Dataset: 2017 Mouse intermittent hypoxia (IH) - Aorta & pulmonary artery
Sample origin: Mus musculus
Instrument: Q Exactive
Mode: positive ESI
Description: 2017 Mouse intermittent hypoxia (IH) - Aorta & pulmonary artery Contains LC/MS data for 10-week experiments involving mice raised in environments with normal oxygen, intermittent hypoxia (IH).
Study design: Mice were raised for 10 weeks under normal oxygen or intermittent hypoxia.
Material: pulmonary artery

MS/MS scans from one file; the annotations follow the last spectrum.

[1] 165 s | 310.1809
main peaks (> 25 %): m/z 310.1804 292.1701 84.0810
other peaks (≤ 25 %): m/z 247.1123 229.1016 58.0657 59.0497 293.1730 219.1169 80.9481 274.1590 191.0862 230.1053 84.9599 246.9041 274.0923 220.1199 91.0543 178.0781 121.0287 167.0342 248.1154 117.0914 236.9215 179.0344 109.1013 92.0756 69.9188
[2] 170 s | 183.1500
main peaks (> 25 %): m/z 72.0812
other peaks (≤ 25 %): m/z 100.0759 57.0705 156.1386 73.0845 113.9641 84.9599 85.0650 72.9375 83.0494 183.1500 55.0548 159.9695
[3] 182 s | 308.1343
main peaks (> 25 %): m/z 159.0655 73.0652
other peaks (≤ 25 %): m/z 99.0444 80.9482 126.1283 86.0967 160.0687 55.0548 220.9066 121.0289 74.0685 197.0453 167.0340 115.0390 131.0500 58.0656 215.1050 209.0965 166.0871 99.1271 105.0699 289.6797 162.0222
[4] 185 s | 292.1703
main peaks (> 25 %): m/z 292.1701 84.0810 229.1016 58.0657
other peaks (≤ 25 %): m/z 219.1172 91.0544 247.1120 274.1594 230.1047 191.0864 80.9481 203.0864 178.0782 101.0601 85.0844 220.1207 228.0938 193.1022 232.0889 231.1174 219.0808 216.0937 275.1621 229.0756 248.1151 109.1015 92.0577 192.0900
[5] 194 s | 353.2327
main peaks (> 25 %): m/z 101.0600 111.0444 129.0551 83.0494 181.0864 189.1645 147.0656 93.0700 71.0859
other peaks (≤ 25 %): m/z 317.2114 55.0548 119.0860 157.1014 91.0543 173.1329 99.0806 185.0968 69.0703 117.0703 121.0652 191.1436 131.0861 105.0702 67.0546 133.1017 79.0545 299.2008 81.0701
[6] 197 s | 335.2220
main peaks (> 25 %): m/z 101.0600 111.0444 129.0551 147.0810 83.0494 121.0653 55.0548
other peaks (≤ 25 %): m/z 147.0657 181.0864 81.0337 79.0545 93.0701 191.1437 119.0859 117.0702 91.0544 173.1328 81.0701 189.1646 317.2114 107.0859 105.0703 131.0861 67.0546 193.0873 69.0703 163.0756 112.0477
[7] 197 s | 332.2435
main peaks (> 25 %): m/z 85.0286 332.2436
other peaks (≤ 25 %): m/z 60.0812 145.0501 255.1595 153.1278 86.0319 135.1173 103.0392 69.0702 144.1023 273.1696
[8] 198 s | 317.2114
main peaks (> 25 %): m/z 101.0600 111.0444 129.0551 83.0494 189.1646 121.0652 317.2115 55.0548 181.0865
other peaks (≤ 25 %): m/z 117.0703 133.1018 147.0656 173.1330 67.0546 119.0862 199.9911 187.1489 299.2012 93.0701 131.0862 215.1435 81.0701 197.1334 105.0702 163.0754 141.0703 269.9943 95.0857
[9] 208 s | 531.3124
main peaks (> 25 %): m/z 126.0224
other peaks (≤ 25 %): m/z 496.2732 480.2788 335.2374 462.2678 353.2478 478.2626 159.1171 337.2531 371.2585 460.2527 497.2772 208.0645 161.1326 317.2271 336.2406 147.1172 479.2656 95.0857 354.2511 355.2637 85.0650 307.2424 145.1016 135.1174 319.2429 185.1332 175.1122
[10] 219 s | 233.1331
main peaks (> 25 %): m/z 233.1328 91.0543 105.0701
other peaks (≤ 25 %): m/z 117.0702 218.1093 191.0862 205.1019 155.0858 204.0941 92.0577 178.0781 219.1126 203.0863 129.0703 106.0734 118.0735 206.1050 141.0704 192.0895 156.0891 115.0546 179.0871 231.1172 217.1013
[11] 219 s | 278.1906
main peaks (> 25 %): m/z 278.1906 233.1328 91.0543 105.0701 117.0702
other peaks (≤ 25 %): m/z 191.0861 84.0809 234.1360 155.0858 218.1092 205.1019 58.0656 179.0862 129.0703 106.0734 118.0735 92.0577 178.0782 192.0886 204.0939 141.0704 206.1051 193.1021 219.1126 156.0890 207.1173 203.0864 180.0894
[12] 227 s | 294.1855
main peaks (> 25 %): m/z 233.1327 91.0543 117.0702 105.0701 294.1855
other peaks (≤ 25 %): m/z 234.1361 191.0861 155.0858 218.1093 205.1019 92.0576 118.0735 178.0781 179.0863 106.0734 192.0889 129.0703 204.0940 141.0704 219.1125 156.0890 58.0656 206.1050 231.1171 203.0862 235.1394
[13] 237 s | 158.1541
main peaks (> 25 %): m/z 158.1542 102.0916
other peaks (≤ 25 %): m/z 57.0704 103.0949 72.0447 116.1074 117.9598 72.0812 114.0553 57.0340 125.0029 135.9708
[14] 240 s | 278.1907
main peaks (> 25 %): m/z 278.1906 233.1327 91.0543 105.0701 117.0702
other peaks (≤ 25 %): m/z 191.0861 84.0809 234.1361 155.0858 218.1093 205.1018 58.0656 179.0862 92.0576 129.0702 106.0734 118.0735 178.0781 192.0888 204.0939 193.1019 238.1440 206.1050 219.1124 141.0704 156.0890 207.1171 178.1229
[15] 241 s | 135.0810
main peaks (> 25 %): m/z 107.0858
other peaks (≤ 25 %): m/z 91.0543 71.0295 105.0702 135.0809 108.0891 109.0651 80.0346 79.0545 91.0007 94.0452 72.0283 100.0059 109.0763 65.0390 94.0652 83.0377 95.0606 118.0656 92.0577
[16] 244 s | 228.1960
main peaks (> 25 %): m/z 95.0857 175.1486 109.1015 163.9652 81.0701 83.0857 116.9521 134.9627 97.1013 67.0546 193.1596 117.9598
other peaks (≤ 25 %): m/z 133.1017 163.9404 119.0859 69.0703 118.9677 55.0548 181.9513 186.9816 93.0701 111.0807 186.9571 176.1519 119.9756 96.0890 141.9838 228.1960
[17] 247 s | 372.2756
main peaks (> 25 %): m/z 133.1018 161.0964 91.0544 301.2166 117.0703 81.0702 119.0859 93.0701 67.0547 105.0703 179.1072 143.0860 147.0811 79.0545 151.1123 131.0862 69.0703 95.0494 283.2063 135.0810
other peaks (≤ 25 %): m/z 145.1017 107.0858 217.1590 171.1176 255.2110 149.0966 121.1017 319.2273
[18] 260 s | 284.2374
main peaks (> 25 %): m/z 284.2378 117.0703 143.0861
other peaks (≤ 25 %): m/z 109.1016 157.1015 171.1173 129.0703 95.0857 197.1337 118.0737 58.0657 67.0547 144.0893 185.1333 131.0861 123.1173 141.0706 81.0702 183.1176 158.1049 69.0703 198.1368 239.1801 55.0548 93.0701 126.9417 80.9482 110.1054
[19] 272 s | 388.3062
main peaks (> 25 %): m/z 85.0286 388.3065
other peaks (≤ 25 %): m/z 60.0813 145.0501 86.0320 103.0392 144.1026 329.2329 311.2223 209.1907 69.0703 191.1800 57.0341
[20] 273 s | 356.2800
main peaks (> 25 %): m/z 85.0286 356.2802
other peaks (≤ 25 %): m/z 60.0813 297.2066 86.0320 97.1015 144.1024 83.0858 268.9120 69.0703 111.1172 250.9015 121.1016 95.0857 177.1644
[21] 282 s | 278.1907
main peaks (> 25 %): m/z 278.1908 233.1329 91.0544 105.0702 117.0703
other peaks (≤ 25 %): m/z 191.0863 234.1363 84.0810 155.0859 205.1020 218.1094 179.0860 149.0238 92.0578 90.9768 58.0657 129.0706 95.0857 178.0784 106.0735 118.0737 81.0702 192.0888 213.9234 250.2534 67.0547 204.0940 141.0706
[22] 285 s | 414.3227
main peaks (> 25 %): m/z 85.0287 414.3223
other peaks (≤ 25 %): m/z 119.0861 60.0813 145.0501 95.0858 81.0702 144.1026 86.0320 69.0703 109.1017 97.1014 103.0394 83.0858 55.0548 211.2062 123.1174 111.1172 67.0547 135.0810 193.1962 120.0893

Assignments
1 (310.1809): Composition C20H24NO2+; not identified further. Estimated probability 1.00.
Peak formulas, by exact mass: m/z 58.0657 C3H8N+ | m/z 59.0497 C3H7O+ | m/z 84.0810 C5H10N+ | m/z 91.0543 C7H7+ | m/z 121.0287 C7H5O2+ | m/z 191.0862 C15H11+ | m/z 219.1169 C17H15+ | m/z 229.1016 C18H13+ | m/z 247.1123 C18H15O+ | m/z 274.1590 C20H20N+ | m/z 292.1701 C20H22NO+ | m/z 310.1804 precursor
2 (183.1500): Composition C10H19N2O+; not identified further.
Peak formulas, by exact mass: m/z 57.0705 C4H9+ | m/z 72.0812 C4H10N+ | m/z 100.0759 C5H10NO+ | m/z 156.1386 C9H18NO+ | m/z 183.1500 precursor
3 (308.1343): C12H22NO8+; most likely C12H18O8 as [M+NH4]+. No structure assigned. Estimated probability 0.93.
Possible structures for C12H18O8 [M+NH4]+ (probability): 2,3-diacetyloxypropyl 2-acetyloxypropanoate, CC(=O)OCC(COC(=O)C(C)OC(C)=O)OC(C)=O: 11% | 2-(3-acetyloxypropanoyloxy)ethyl 3-acetyloxypropanoate, CC(=O)OCCC(=O)OCCOC(=O)CCOC(C)=O: 8% | CC(=O)OCC(COC(C)=O)OC(=O)C(C)OC(C)=O (in silico): 3% | 5-(1,3-diacetyloxypropan-2-yloxy)-5-oxopentanoic acid, CC(=O)OCC(COC(C)=O)OC(=O)CCCC(=O)O: 3% | none of these: 75%
Peak formulas, by exact mass: m/z 55.0548 C4H7+ | m/z 73.0652 C4H9O+ | m/z 99.0444 C5H7O2+ | m/z 159.0655 C7H11O4+
4 (292.1703): C20H22NO+; most likely C20H21NO as [M+H]+. No structure assigned. Class: Dibenzocycloheptenes.
Possible structures for C20H21NO [M+H]+ (probability): CN(C)CCC=C1c2ccccc2C2OC2c2ccccc21: 24% | CN(C)CCC=C1c2ccccc2CC(=O)c2ccccc21 (in silico): 14% | none of these: 62%
Peak formulas, by exact mass: m/z 58.0657 C3H8N+ | m/z 84.0810 C5H10N+ | m/z 91.0544 C7H7+ | m/z 178.0782 C14H10+• | m/z 191.0864 C15H11+ | m/z 203.0864 C16H11+ | m/z 219.1172 C17H15+ | m/z 229.1016 C18H13+ | m/z 247.1120 C18H15O+ | m/z 274.1594 C20H20N+ | m/z 292.1701 precursor
5 (353.2327): Composition C20H33O5+; not identified further. Estimated probability 1.00.
Peak formulas, by exact mass: m/z 55.0548 C4H7+ | m/z 67.0546 C5H7+ | m/z 69.0703 C5H9+ | m/z 71.0859 C5H11+ | m/z 79.0545 C6H7+ | m/z 81.0701 C6H9+ | m/z 83.0494 C5H7O+ | m/z 91.0543 C7H7+ | m/z 93.0700 C7H9+ | m/z 99.0806 C6H11O+ | m/z 101.0600 C5H9O2+ | m/z 105.0702 C8H9+ | m/z 111.0444 C6H7O2+ | m/z 117.0703 C9H9+ | m/z 119.0860 C9H11+ | m/z 121.0652 C8H9O+ | m/z 129.0551 C6H9O3+ | m/z 131.0861 C10H11+ | m/z 133.1017 C10H13+ | m/z 147.0656 C6H11O4+ | m/z 157.1014 C12H13+ | m/z 173.1329 C13H17+ | m/z 181.0864 C10H13O3+ | m/z 185.0968 C13H13O+ | m/z 189.1645 C14H21+ | m/z 191.1436 C13H19O+ | m/z 299.2008 C20H27O2+ | m/z 317.2114 C20H29O3+
6 (335.2220): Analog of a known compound (CCC=CCC(O)C=CC1C(O)CC2OC(=CCCCC(=O)O)CC21); mass difference -15.9949, -O. So [M+H]+ of C20H30O4. The link is tentative.
Peak formulas, by exact mass: m/z 55.0548 C4H7+ | m/z 67.0546 C5H7+ | m/z 69.0703 C5H9+ | m/z 79.0545 C6H7+ | m/z 81.0701 C6H9+ | m/z 83.0494 C5H7O+ | m/z 91.0544 C7H7+ | m/z 93.0701 C7H9+ | m/z 101.0600 C5H9O2+ | m/z 105.0703 C8H9+ | m/z 107.0859 C8H11+ | m/z 111.0444 C6H7O2+ | m/z 117.0702 C9H9+ | m/z 119.0859 C9H11+ | m/z 121.0653 C8H9O+ | m/z 129.0551 C6H9O3+ | m/z 131.0861 C10H11+ | m/z 147.0657 C6H11O4+ | m/z 147.0810 C10H11O+ | m/z 163.0756 C10H11O2+ | m/z 181.0864 C10H13O3+ | m/z 317.2114 C20H29O3+
7 (332.2435): Lipid: CAR 10:0;O (C17H33NO5, [M+H]+).
Peak formulas, by exact mass: m/z 60.0812 C3H10N+ | m/z 85.0286 C4H5O2+ | m/z 135.1173 C10H15+ | m/z 145.0501 C6H9O4+ | m/z 153.1278 C10H17O+ | m/z 255.1595 C14H23O4+ | m/z 332.2436 precursor
8 (317.2114): Composition C20H29O3+; not identified further. Estimated probability 1.00.
Peak formulas, by exact mass: m/z 55.0548 C4H7+ | m/z 67.0546 C5H7+ | m/z 81.0701 C6H9+ | m/z 83.0494 C5H7O+ | m/z 93.0701 C7H9+ | m/z 95.0857 C7H11+ | m/z 101.0600 C5H9O2+ | m/z 105.0702 C8H9+ | m/z 111.0444 C6H7O2+ | m/z 117.0703 C9H9+ | m/z 119.0862 C9H11+ | m/z 121.0652 C8H9O+ | m/z 129.0551 C6H9O3+ | m/z 131.0862 C10H11+ | m/z 133.1018 C10H13+ | m/z 141.0703 C11H9+ | m/z 163.0754 C10H11O2+ | m/z 173.1330 C13H17+ | m/z 181.0865 C10H13O3+ | m/z 187.1489 C14H19+ | m/z 189.1646 C14H21+ | m/z 197.1334 C15H17+ | m/z 215.1435 C15H19O+ | m/z 299.2012 C20H27O2+ | m/z 317.2115 precursor
9 (531.3124): Level 3: related to the [M+NH4]+ ion of taurohyocholic acid, CC(CCC(=O)NCCS(=O)(=O)O)C1CCC2C3C(O)C(O)C4CC(O)CCC4(C)C3CCC12C, with -H2 (-2.0157 Da). Ion C26H47N2O7S+, neutral C26H43NO7S. The formula is firmer than the structure.
Peak formulas, by exact mass: m/z 85.0650 C5H9O+ | m/z 95.0857 C7H11+ | m/z 126.0224 C2H8NO3S+ | m/z 135.1174 C10H15+ | m/z 145.1016 C11H13+ | m/z 147.1172 C11H15+ | m/z 159.1171 C12H15+ | m/z 161.1326 C12H17+ | m/z 175.1122 C12H15O+ | m/z 185.1332 C14H17+ | m/z 208.0645 C7H14NO4S+ | m/z 355.2637 C24H35O2+
10 (233.1331): Composition C18H17+; not identified further. Estimated probability 1.00.
Peak formulas, by exact mass: m/z 91.0543 C7H7+ | m/z 105.0701 C8H9+ | m/z 117.0702 C9H9+ | m/z 129.0703 C10H9+ | m/z 155.0858 C12H11+ | m/z 191.0862 C15H11+ | m/z 203.0863 C16H11+ | m/z 205.1019 C16H13+ | m/z 218.1093 C17H14+• | m/z 233.1328 precursor
11 (278.1906): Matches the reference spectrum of Amitriptyline. Formula C20H23N, ion [M+H]+, structure CN(C)CCC=C1c2ccccc2CCc2ccccc21. Compound class: Benzenoids / Dibenzocycloheptenes.
Peak formulas, by exact mass: m/z 58.0656 C3H8N+ dimethyliminium | m/z 84.0809 C5H10N+ | m/z 91.0543 C7H7+ benzyl/tropylium | m/z 105.0701 C8H9+ | m/z 117.0702 C9H9+ | m/z 129.0703 C10H9+ | m/z 141.0704 C11H9+ | m/z 155.0858 C12H11+ | m/z 179.0862 C14H11+ | m/z 191.0861 C15H11+ | m/z 193.1021 C15H13+ | m/z 205.1019 C16H13+ (*C=C1c2ccccc2CCc2ccccc21) | m/z 207.1173 C16H15+ (*C=C1c2ccccc2CCc2ccccc21) | m/z 218.1092 C17H14+• | m/z 233.1328 C18H17+ | m/z 278.1906 precursor
12 (294.1855): Composition C20H24NO+; not identified further. Class: Dibenzocycloheptenes.
Peak formulas, by exact mass: m/z 91.0543 C7H7+ | m/z 105.0701 C8H9+ | m/z 117.0702 C9H9+ | m/z 155.0858 C12H11+ | m/z 179.0863 C14H11+ | m/z 191.0861 C15H11+ | m/z 205.1019 C16H13+ | m/z 233.1327 C18H17+ | m/z 294.1855 precursor
13 (158.1541): C9H20NO+; most likely C9H19NO as [M+H]+. No structure assigned.
Peak formulas, by exact mass: m/z 57.0704 C4H9+ | m/z 102.0916 C5H12NO+ | m/z 158.1542 precursor
14 (278.1907): Neutral formula C20H23N ([M+H]+); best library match Amitriptyline, SMILES CN(C)CCC=C1c2ccccc2CCc2ccccc21.
Peak formulas, by exact mass: m/z 58.0656 C3H8N+ dimethyliminium | m/z 84.0809 C5H10N+ | m/z 91.0543 C7H7+ benzyl/tropylium | m/z 105.0701 C8H9+ | m/z 117.0702 C9H9+ | m/z 129.0702 C10H9+ | m/z 141.0704 C11H9+ | m/z 155.0858 C12H11+ | m/z 179.0862 C14H11+ | m/z 191.0861 C15H11+ | m/z 193.1019 C15H13+ | m/z 205.1018 C16H13+ (*C=C1c2ccccc2CCc2ccccc21) | m/z 207.1171 C16H15+ (*C=C1c2ccccc2CCc2ccccc21) | m/z 218.1093 C17H14+• | m/z 233.1327 C18H17+ | m/z 278.1906 precursor
15 (135.0810): C9H11O+; most likely C9H10O as [M+H]+. No structure assigned.
Possible structures for C9H10O [M+H]+ (probability): 2,4-Dimethylbenzaldehyde, Cc1ccc(C=O)c(C)c1: 22% | 3,4-Dimethylbenzaldehyde, Cc1ccc(C=O)cc1C: 9% | 3,5-Dimethylbenzaldehyde, Cc1cc(C)cc(C=O)c1: 5% | 2,3-Dimethylbenzaldehyde, Cc1cccc(C=O)c1C: 4% | none of these: 60%
Peak formulas, by exact mass: m/z 91.0543 C7H7+ | m/z 105.0702 C8H9+ | m/z 107.0858 C8H11+ | m/z 109.0651 C7H9O+ | m/z 135.0809 precursor
16 (228.1960): Composition C13H26NO2+; not identified further. Estimated probability 0.99.
Peak formulas, by exact mass: m/z 55.0548 C4H7+ | m/z 67.0546 C5H7+ | m/z 69.0703 C5H9+ | m/z 81.0701 C6H9+ | m/z 83.0857 C6H11+ | m/z 93.0701 C7H9+ | m/z 95.0857 C7H11+ | m/z 97.1013 C7H13+ | m/z 109.1015 C8H13+ | m/z 111.0807 C7H11O+ | m/z 119.0859 C9H11+ | m/z 133.1017 C10H13+ | m/z 175.1486 C13H19+ | m/z 193.1596 C13H21O+ | m/z 228.1960 precursor
17 (372.2756): C20H38NO5+; most likely C20H34O5 as [M+NH4]+. No structure assigned. Class: Fatty Acyls. Estimated probability 0.93.
Possible structures for C20H34O5 [M+NH4]+ (probability): 13,14-dihydro-15-keto-PGF2alpha (LMFA03010027), CCCCCC(=O)CCC1C(O)CC(O)C1CC=CCCCC(=O)O: 35% | none of these: 65%
Peak formulas, by exact mass: m/z 67.0547 C5H7+ | m/z 69.0703 C5H9+ | m/z 79.0545 C6H7+ | m/z 81.0702 C6H9+ | m/z 91.0544 C7H7+ | m/z 93.0701 C7H9+ | m/z 95.0494 C6H7O+ | m/z 105.0703 C8H9+ | m/z 107.0858 C8H11+ | m/z 117.0703 C9H9+ | m/z 119.0859 C9H11+ | m/z 121.1017 C9H13+ | m/z 131.0862 C10H11+ | m/z 133.1018 C10H13+ | m/z 135.0810 C9H11O+ | m/z 143.0860 C11H11+ | m/z 145.1017 C11H13+ | m/z 147.0811 C10H11O+ | m/z 149.0966 C10H13O+ | m/z 151.1123 C10H15O+ | m/z 161.0964 C11H13O+ | m/z 171.1176 C13H15+ | m/z 179.1072 C11H15O2+ | m/z 255.2110 C19H27+ | m/z 283.2063 C20H27O+ | m/z 301.2166 C20H29O2+ | m/z 319.2273 C20H31O3+
18 (284.2374): C20H30N+; most likely C20H29N as [M+H]+. No structure assigned.
Possible structures for C20H29N [M+H]+ (probability): CN(C)CCC=C1c2ccccc2CCC2CCCCC12: 28% | none of these: 72%
Peak formulas, by exact mass: m/z 58.0657 C3H8N+ | m/z 67.0547 C5H7+ | m/z 69.0703 C5H9+ | m/z 81.0702 C6H9+ | m/z 95.0857 C7H11+ | m/z 109.1016 C8H13+ | m/z 117.0703 C9H9+ | m/z 123.1173 C9H15+ | m/z 129.0703 C10H9+ | m/z 131.0861 C10H11+ | m/z 141.0706 C11H9+ | m/z 143.0861 C11H11+ | m/z 157.1015 C12H13+ | m/z 171.1173 C13H15+ | m/z 183.1176 C14H15+ | m/z 185.1333 C14H17+ | m/z 197.1337 C15H17+ | m/z 284.2378 precursor
19 (388.3062): Level 3: CAR 14:0;O | C21H41NO5 | [M+H]+.
Peak formulas, by exact mass: m/z 60.0813 C3H10N+ | m/z 85.0286 C4H5O2+ | m/z 103.0392 C4H7O3+ | m/z 145.0501 C6H9O4+ | m/z 388.3065 precursor
20 (356.2800): Level 3: CAR 13:1 | C20H37NO4 | [M+H]+.
Peak formulas, by exact mass: m/z 60.0813 C3H10N+ | m/z 85.0286 C4H5O2+ | m/z 297.2066 C17H29O4+ | m/z 356.2802 precursor
21 (278.1907): Composition C20H24N+; not identified further. Class: Dibenzocycloheptenes. Estimated probability 1.00.
Peak formulas, by exact mass: m/z 58.0657 C3H8N+ | m/z 67.0547 C5H7+ | m/z 81.0702 C6H9+ | m/z 84.0810 C5H10N+ | m/z 91.0544 C7H7+ | m/z 95.0857 C7H11+ | m/z 105.0702 C8H9+ | m/z 117.0703 C9H9+ | m/z 129.0706 C10H9+ | m/z 141.0706 C11H9+ | m/z 155.0859 C12H11+ | m/z 179.0860 C14H11+ | m/z 191.0863 C15H11+ | m/z 205.1020 C16H13+ | m/z 218.1094 C17H14+• | m/z 233.1329 C18H17+ | m/z 278.1908 precursor
22 (414.3227): [M+H]+ of CAR 16:1;O, C23H43NO5 (rule-based lipid annotation).
Peak formulas, by exact mass: m/z 60.0813 C3H10N+ | m/z 81.0702 C6H9+ | m/z 85.0287 C4H5O2+ | m/z 95.0858 C7H11+ | m/z 119.0861 C9H11+ | m/z 144.1026 C7H14NO2+ | m/z 145.0501 C6H9O4+ | m/z 414.3223 precursor
